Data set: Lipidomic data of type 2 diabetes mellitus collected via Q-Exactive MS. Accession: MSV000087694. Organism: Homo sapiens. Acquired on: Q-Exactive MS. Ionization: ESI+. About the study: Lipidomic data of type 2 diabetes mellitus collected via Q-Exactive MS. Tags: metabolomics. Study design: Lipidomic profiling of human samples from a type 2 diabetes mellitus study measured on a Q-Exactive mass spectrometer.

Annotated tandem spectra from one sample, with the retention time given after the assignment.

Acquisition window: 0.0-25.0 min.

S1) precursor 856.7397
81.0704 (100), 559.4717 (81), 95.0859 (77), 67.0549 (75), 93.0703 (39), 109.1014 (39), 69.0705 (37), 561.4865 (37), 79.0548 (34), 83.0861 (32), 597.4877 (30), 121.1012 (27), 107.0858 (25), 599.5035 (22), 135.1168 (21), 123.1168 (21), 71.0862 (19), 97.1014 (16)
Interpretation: [M+NH4]+ of TG 51:5, C54H94O6 (rule-based lipid annotation). RT 17.8 min.
Fragment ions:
- 67.0549: C5H7+
- 69.0705: C5H9+
- 71.0862: C5H11+
- 79.0548: C6H7+
- 81.0704: C6H9+
- 83.0861: C6H11+
- 93.0703: C7H9+
- 95.0859: C7H11+
- 97.1014: C7H13+
- 107.0858: C8H11+
- 109.1014: C8H13+
- 121.1012: C9H13+
- 123.1168: C9H15+
- 135.1168: C10H15+
- 559.4717: C36H63O4+
- 597.4877: C39H65O4+
- 599.5035: C39H67O4+

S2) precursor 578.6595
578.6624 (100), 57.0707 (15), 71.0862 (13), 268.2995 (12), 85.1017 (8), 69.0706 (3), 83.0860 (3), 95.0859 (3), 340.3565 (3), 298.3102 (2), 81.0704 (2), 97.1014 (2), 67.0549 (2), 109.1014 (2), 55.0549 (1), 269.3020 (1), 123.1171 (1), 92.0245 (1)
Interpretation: Composition C40H84N+; not identified further. Confidence 0.99. RT 17.7 min.
Fragment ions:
- 55.0549: C4H7+
- 57.0707: C4H9+
- 69.0706: C5H9+
- 71.0862: C5H11+
- 83.0860: C6H11+
- 85.1017: C6H13+
- 97.1014: C7H13+
- 578.6624: C40H84N+ (precursor)

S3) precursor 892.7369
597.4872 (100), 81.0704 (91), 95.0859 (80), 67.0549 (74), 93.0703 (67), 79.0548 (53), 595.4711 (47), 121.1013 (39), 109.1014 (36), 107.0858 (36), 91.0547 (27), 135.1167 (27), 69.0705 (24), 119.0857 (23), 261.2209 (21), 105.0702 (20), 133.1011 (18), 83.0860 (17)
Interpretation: triacylglycerol; TG 54:8; C57H94O6; [M+NH4]+. Only the total of carbons and double bonds is known. RT 17.3 min.
Fragment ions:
- 67.0549: C5H7+
- 69.0705: C5H9+
- 79.0548: C6H7+
- 81.0704: C6H9+
- 83.0860: C6H11+
- 91.0547: C7H7+
- 93.0703: C7H9+
- 95.0859: C7H11+
- 105.0702: C8H9+
- 107.0858: C8H11+
- 109.1014: C8H13+
- 119.0857: C9H11+
- 121.1013: C9H13+
- 133.1011: C10H13+
- 135.1167: C10H15+
- 597.4872: C39H65O4+

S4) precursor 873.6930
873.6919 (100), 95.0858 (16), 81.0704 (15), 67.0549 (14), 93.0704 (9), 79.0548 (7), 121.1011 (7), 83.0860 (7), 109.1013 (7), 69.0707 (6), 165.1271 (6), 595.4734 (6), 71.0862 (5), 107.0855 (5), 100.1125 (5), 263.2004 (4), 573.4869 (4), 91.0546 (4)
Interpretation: Best ion formula, uncertain: C55H94NaO6+. RT 17.8 min.
Fragment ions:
- 67.0549: C5H7+
- 69.0707: C5H9+
- 71.0862: C5H11+
- 79.0548: C6H7+
- 81.0704: C6H9+
- 83.0860: C6H11+
- 91.0546: C7H7+
- 93.0704: C7H9+
- 95.0858: C7H11+
- 107.0855: C8H11+
- 109.1013: C8H13+
- 121.1011: C9H13+
- 165.1271: C11H17O+
- 263.2004: C17H27O2+
- 573.4869: C35H66NaO4+
- 595.4734: C39H63O4+
- 873.6919: C55H94NaO6+ (precursor)

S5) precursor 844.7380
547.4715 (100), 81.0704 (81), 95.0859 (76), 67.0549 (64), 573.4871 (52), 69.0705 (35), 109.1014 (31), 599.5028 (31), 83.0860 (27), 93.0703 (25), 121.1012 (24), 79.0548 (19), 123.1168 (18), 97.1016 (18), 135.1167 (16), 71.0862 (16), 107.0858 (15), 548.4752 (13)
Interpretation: Lipid: TG 50:4 (C53H94O6, [M+NH4]+). RT 17.9 min.
Fragment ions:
- 67.0549: C5H7+
- 69.0705: C5H9+
- 71.0862: C5H11+
- 79.0548: C6H7+
- 81.0704: C6H9+
- 83.0860: C6H11+
- 93.0703: C7H9+
- 95.0859: C7H11+
- 97.1016: C7H13+
- 107.0858: C8H11+
- 109.1014: C8H13+
- 121.1012: C9H13+
- 123.1168: C9H15+
- 135.1167: C10H15+
- 599.5028: C39H67O4+

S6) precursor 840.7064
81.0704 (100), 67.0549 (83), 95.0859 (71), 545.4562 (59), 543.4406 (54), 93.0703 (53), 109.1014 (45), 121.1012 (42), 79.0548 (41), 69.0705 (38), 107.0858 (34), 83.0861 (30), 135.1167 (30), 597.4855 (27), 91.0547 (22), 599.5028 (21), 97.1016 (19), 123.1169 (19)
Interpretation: Lipid: TG 50:6 (C53H90O6, [M+NH4]+). RT 17.3 min.
Fragment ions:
- 67.0549: C5H7+
- 69.0705: C5H9+
- 79.0548: C6H7+
- 81.0704: C6H9+
- 83.0861: C6H11+
- 91.0547: C7H7+
- 93.0703: C7H9+
- 95.0859: C7H11+
- 97.1016: C7H13+
- 107.0858: C8H11+
- 109.1014: C8H13+
- 121.1012: C9H13+
- 123.1169: C9H15+
- 135.1167: C10H15+
- 543.4406: C35H59O4+
- 545.4562: C35H61O4+
- 599.5028: C39H67O4+

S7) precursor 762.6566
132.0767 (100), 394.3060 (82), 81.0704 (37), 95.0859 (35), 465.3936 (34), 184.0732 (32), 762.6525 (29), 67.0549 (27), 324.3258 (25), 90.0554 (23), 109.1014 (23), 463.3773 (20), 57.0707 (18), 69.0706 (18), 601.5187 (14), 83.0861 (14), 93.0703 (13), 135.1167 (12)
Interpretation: Formula only (level 4): ion C47H88NO6+; adduct uncertain. RT 17.2 min.
Fragment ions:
- 57.0707: C4H9+
- 67.0549: C5H7+
- 69.0706: C5H9+
- 81.0704: C6H9+
- 83.0861: C6H11+
- 90.0554: C3H8NO2+
- 93.0703: C7H9+
- 95.0859: C7H11+
- 109.1014: C8H13+
- 135.1167: C10H15+
- 184.0732: C9H12O4+•
- 324.3258: C21H42NO+
- 465.3936: C29H53O4+
- 601.5187: C39H69O4+

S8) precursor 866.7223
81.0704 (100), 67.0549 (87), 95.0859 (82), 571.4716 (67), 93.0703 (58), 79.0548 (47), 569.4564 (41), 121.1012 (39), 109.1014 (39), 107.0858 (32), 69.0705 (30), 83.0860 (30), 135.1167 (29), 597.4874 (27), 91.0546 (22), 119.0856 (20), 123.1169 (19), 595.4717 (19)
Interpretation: Level 3: TG 52:7 | C55H92O6 | [M+NH4]+. Sum composition; the individual chains are not resolved. RT 17.3 min.
Fragment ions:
- 67.0549: C5H7+
- 69.0705: C5H9+
- 79.0548: C6H7+
- 81.0704: C6H9+
- 83.0860: C6H11+
- 91.0546: C7H7+
- 93.0703: C7H9+
- 95.0859: C7H11+
- 107.0858: C8H11+
- 109.1014: C8H13+
- 119.0856: C9H11+
- 121.1012: C9H13+
- 123.1169: C9H15+
- 135.1167: C10H15+
- 569.4564: C37H61O4+
- 571.4716: C37H63O4+
- 595.4717: C39H63O4+
- 597.4874: C39H65O4+

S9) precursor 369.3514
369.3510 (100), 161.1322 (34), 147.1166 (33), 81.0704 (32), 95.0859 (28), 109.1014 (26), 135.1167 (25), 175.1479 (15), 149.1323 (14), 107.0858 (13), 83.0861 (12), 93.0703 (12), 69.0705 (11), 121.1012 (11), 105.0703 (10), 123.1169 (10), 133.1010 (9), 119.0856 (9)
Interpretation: Composition C27H45+; not identified further. Possibly formed in the source. Confidence 1.00. RT 17.2 min.
Fragment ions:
- 69.0705: C5H9+
- 81.0704: C6H9+
- 83.0861: C6H11+
- 93.0703: C7H9+
- 95.0859: C7H11+
- 105.0703: C8H9+
- 107.0858: C8H11+
- 109.1014: C8H13+
- 119.0856: C9H11+
- 121.1012: C9H13+
- 123.1169: C9H15+
- 133.1010: C10H13+
- 135.1167: C10H15+
- 147.1166: C11H15+
- 149.1323: C11H17+
- 161.1322: C12H17+
- 175.1479: C13H19+
- 369.3510: C27H45+ (precursor)

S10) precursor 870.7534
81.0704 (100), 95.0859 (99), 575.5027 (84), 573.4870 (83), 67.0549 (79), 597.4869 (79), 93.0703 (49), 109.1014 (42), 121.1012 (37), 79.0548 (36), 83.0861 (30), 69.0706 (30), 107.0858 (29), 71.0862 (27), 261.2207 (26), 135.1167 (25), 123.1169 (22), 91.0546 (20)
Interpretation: Lipid: TG 52:5 (C55H96O6, [M+NH4]+). RT 18.1 min.
Fragment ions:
- 67.0549: C5H7+
- 69.0706: C5H9+
- 71.0862: C5H11+
- 79.0548: C6H7+
- 81.0704: C6H9+
- 83.0861: C6H11+
- 91.0546: C7H7+
- 93.0703: C7H9+
- 95.0859: C7H11+
- 107.0858: C8H11+
- 109.1014: C8H13+
- 121.1012: C9H13+
- 123.1169: C9H15+
- 135.1167: C10H15+

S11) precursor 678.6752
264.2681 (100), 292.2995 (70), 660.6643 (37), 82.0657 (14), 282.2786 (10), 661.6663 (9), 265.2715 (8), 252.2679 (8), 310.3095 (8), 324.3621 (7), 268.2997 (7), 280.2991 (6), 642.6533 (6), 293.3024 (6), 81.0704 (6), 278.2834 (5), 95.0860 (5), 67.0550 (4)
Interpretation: Level 3: Cer 44:1;O2 | C44H87NO3 | [M+H]+. RT 17.5 min.
Fragment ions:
- 67.0550: C5H7+
- 81.0704: C6H9+
- 82.0657: C5H8N+
- 95.0860: C7H11+
- 268.2997: C18H38N+

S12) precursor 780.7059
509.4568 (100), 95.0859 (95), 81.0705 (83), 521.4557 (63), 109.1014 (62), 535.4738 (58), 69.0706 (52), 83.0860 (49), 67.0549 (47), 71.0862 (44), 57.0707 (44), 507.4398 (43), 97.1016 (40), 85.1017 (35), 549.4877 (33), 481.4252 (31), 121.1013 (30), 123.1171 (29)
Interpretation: Level 3: TG 45:1 | C48H90O6 | [M+NH4]+. RT 18.0 min.
Fragment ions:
- 57.0707: C4H9+
- 67.0549: C5H7+
- 69.0706: C5H9+
- 71.0862: C5H11+
- 81.0705: C6H9+
- 83.0860: C6H11+
- 85.1017: C6H13+
- 95.0859: C7H11+
- 97.1016: C7H13+
- 109.1014: C8H13+
- 121.1013: C9H13+
- 123.1171: C9H15+
- 481.4252: C30H57O4+
- 509.4568: C32H61O4+
- 535.4738: C34H63O4+
- 549.4877: C35H65O4+

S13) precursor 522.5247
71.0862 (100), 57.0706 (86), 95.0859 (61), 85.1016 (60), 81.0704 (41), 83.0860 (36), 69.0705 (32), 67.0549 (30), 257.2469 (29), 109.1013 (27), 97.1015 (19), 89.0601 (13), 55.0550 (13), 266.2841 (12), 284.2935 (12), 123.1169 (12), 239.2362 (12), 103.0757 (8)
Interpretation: Composition C34H68NO2+; not identified further. Confidence 0.92. RT 17.2 min.
Fragment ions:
- 55.0550: C4H7+
- 57.0706: C4H9+
- 67.0549: C5H7+
- 69.0705: C5H9+
- 71.0862: C5H11+
- 81.0704: C6H9+
- 83.0860: C6H11+
- 85.1016: C6H13+
- 95.0859: C7H11+
- 97.1015: C7H13+
- 103.0757: C5H11O2+
- 109.1013: C8H13+
- 123.1169: C9H15+
- 266.2841: C18H36N+

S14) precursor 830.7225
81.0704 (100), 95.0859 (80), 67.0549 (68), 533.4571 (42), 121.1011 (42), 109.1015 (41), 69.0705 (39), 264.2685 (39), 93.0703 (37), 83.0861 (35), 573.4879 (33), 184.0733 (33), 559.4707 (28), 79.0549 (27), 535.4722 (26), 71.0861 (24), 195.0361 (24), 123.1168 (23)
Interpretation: Level 4: C52H96NO6+. RT 17.8 min.
Fragment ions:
- 67.0549: C5H7+
- 69.0705: C5H9+
- 71.0861: C5H11+
- 79.0549: C6H7+
- 81.0704: C6H9+
- 83.0861: C6H11+
- 93.0703: C7H9+
- 95.0859: C7H11+
- 109.1015: C8H13+
- 121.1011: C9H13+
- 123.1168: C9H15+
- 184.0733: C9H12O4+•
- 264.2685: C18H34N+
- 533.4571: C34H61O4+
- 535.4722: C34H63O4+
- 573.4879: C37H65O4+

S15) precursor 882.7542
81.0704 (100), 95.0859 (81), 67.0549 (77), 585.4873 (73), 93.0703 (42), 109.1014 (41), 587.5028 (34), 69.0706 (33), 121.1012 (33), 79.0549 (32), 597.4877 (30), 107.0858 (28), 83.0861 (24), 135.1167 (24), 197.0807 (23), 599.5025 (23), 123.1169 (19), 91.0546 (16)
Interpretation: [M+NH4]+ of TG 53:6, C56H96O6 (rule-based lipid annotation). Only the total of carbons and double bonds is known. RT 17.8 min.
Fragment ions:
- 67.0549: C5H7+
- 69.0706: C5H9+
- 79.0549: C6H7+
- 81.0704: C6H9+
- 83.0861: C6H11+
- 91.0546: C7H7+
- 93.0703: C7H9+
- 95.0859: C7H11+
- 107.0858: C8H11+
- 109.1014: C8H13+
- 121.1012: C9H13+
- 123.1169: C9H15+
- 135.1167: C10H15+
- 197.0807: C10H13O4+
- 585.4873: C38H65O4+
- 587.5028: C38H67O4+
- 597.4877: C39H65O4+

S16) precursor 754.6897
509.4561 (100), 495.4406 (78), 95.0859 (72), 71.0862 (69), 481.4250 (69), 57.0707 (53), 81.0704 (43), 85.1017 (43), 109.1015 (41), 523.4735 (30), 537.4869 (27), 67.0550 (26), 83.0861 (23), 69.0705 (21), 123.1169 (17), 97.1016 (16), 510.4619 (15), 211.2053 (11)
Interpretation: Level 3: TG 43:0 | C46H88O6 | [M+NH4]+. RT 18.1 min.
Fragment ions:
- 57.0707: C4H9+
- 67.0550: C5H7+
- 69.0705: C5H9+
- 71.0862: C5H11+
- 81.0704: C6H9+
- 83.0861: C6H11+
- 85.1017: C6H13+
- 95.0859: C7H11+
- 97.1016: C7H13+
- 109.1015: C8H13+
- 123.1169: C9H15+
- 211.2053: C14H27O+
- 481.4250: C30H57O4+
- 495.4406: C31H59O4+
- 509.4561: C32H61O4+
- 523.4735: C33H63O4+

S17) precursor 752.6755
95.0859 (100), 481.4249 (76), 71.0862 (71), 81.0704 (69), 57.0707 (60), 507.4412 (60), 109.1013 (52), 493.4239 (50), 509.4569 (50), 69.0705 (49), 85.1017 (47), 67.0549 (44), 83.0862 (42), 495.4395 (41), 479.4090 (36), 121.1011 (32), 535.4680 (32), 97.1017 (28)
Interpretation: Level 3: TG 43:1 | C46H86O6 | [M+NH4]+. Only the total of carbons and double bonds is known. RT 17.8 min.
Fragment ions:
- 57.0707: C4H9+
- 67.0549: C5H7+
- 69.0705: C5H9+
- 71.0862: C5H11+
- 81.0704: C6H9+
- 83.0862: C6H11+
- 85.1017: C6H13+
- 95.0859: C7H11+
- 97.1017: C7H13+
- 109.1013: C8H13+
- 121.1011: C9H13+
- 479.4090: C30H55O4+
- 481.4249: C30H57O4+
- 507.4412: C32H59O4+
- 509.4569: C32H61O4+

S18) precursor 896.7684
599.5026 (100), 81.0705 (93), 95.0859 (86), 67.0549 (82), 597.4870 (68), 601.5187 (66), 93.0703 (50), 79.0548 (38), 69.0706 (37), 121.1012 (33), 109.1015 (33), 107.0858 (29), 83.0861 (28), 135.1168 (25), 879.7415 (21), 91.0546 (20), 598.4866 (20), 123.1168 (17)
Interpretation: Level 3: TG 54:6 | C57H98O6 | [M+NH4]+. Only the total of carbons and double bonds is known. RT 18.1 min.
Fragment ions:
- 67.0549: C5H7+
- 69.0706: C5H9+
- 79.0548: C6H7+
- 81.0705: C6H9+
- 83.0861: C6H11+
- 91.0546: C7H7+
- 93.0703: C7H9+
- 95.0859: C7H11+
- 107.0858: C8H11+
- 109.1015: C8H13+
- 121.1012: C9H13+
- 123.1168: C9H15+
- 135.1168: C10H15+
- 598.4866: C38H64NO4+
- 601.5187: C39H69O4+

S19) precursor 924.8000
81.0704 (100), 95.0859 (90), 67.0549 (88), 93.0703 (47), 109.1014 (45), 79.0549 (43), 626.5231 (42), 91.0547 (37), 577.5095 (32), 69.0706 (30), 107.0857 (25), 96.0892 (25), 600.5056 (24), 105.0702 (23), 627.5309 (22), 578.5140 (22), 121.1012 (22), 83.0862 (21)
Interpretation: Composition C59H106NO6+; not identified further. Confidence 0.90. RT 18.0 min.
Fragment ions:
- 67.0549: C5H7+
- 69.0706: C5H9+
- 79.0549: C6H7+
- 81.0704: C6H9+
- 83.0862: C6H11+
- 91.0547: C7H7+
- 93.0703: C7H9+
- 95.0859: C7H11+
- 105.0702: C8H9+
- 107.0857: C8H11+
- 109.1014: C8H13+
- 121.1012: C9H13+
- 577.5095: C36H67NO4+•
- 578.5140: C36H68NO4+

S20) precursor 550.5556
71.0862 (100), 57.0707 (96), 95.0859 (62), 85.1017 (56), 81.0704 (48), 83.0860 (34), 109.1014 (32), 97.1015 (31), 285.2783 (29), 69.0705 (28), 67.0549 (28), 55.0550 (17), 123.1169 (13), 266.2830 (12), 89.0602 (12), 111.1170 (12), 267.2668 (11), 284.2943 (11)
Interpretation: Composition C36H72NO2+; not identified further. Confidence 0.94. RT 17.6 min.
Fragment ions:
- 55.0550: C4H7+
- 57.0707: C4H9+
- 67.0549: C5H7+
- 69.0705: C5H9+
- 71.0862: C5H11+
- 81.0704: C6H9+
- 83.0860: C6H11+
- 85.1017: C6H13+
- 95.0859: C7H11+
- 97.1015: C7H13+
- 109.1014: C8H13+
- 111.1170: C8H15+
- 123.1169: C9H15+

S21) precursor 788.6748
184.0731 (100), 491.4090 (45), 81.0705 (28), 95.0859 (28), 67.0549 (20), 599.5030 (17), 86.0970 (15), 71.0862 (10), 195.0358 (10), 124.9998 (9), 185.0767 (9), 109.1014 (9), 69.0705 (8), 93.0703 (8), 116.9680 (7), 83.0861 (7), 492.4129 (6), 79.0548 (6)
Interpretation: Precursor ion composition C49H90NO6+; no structure assigned. RT 17.2 min.
Fragment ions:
- 67.0549: C5H7+
- 69.0705: C5H9+
- 71.0862: C5H11+
- 79.0548: C6H7+
- 81.0705: C6H9+
- 83.0861: C6H11+
- 86.0970: C5H12N+
- 93.0703: C7H9+
- 95.0859: C7H11+
- 109.1014: C8H13+
- 184.0731: C9H12O4+•
- 491.4090: C31H55O4+
- 599.5030: C39H67O4+

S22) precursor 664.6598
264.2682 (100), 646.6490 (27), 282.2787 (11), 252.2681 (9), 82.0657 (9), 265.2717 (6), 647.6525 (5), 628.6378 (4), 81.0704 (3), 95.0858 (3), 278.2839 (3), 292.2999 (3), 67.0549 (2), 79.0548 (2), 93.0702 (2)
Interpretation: Level 3: Cer 18:1;O2/25:0 | C43H85NO3 | [M+H]+. RT 17.4 min.
Fragment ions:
- 82.0657: C5H8N+
- 646.6490: C43H84NO2+

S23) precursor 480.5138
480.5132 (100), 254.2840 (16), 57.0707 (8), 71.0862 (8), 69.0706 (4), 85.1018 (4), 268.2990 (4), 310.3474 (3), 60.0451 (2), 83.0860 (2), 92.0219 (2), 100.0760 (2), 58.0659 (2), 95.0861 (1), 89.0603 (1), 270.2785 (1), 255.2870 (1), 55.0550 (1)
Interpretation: Composition C32H66NO+; not identified further. Confidence 0.92. RT 17.4 min.
Fragment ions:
- 57.0707: C4H9+
- 58.0659: C3H8N+
- 60.0451: C2H6NO+
- 69.0706: C5H9+
- 71.0862: C5H11+
- 83.0860: C6H11+
- 85.1018: C6H13+
- 95.0861: C7H11+
- 100.0760: C5H10NO+
- 254.2840: C17H36N+
- 310.3474: C21H44N+
- 480.5132: C32H66NO+ (precursor)

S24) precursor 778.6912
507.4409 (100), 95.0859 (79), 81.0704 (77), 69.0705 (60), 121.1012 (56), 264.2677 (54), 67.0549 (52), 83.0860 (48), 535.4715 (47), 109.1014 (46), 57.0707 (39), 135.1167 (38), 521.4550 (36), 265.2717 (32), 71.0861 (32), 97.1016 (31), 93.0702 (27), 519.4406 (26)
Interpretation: Lipid: TG 45:2 (C48H88O6, [M+NH4]+). RT 17.7 min.
Fragment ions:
- 57.0707: C4H9+
- 67.0549: C5H7+
- 69.0705: C5H9+
- 71.0861: C5H11+
- 81.0704: C6H9+
- 83.0860: C6H11+
- 93.0702: C7H9+
- 95.0859: C7H11+
- 97.1016: C7H13+
- 109.1014: C8H13+
- 121.1012: C9H13+
- 135.1167: C10H15+
- 507.4409: C32H59O4+
- 519.4406: C33H59O4+

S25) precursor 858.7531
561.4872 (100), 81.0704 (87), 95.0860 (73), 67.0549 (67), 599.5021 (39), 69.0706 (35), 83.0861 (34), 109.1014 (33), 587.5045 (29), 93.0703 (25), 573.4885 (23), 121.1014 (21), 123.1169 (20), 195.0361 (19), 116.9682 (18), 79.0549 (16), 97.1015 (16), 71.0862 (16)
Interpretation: Level 3: TG 51:4 | C54H96O6 | [M+NH4]+. Sum composition; the individual chains are not resolved. RT 18.1 min.
Fragment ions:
- 67.0549: C5H7+
- 69.0706: C5H9+
- 71.0862: C5H11+
- 79.0549: C6H7+
- 81.0704: C6H9+
- 83.0861: C6H11+
- 93.0703: C7H9+
- 95.0860: C7H11+
- 97.1015: C7H13+
- 109.1014: C8H13+
- 121.1014: C9H13+
- 123.1169: C9H15+
- 561.4872: C36H65O4+
- 573.4885: C37H65O4+
- 587.5045: C38H67O4+

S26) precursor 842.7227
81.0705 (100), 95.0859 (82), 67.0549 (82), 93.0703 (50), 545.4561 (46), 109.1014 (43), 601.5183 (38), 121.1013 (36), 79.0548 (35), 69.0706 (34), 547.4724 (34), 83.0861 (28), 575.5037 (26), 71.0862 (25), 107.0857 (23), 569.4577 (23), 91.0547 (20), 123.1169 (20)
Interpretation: Level 3: TG 50:5 | C53H92O6 | [M+NH4]+. RT 17.7 min.
Fragment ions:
- 67.0549: C5H7+
- 69.0706: C5H9+
- 71.0862: C5H11+
- 79.0548: C6H7+
- 81.0705: C6H9+
- 83.0861: C6H11+
- 91.0547: C7H7+
- 93.0703: C7H9+
- 95.0859: C7H11+
- 107.0857: C8H11+
- 109.1014: C8H13+
- 121.1013: C9H13+
- 123.1169: C9H15+
- 545.4561: C35H61O4+
- 547.4724: C35H63O4+
- 569.4577: C37H61O4+
- 575.5037: C37H67O4+
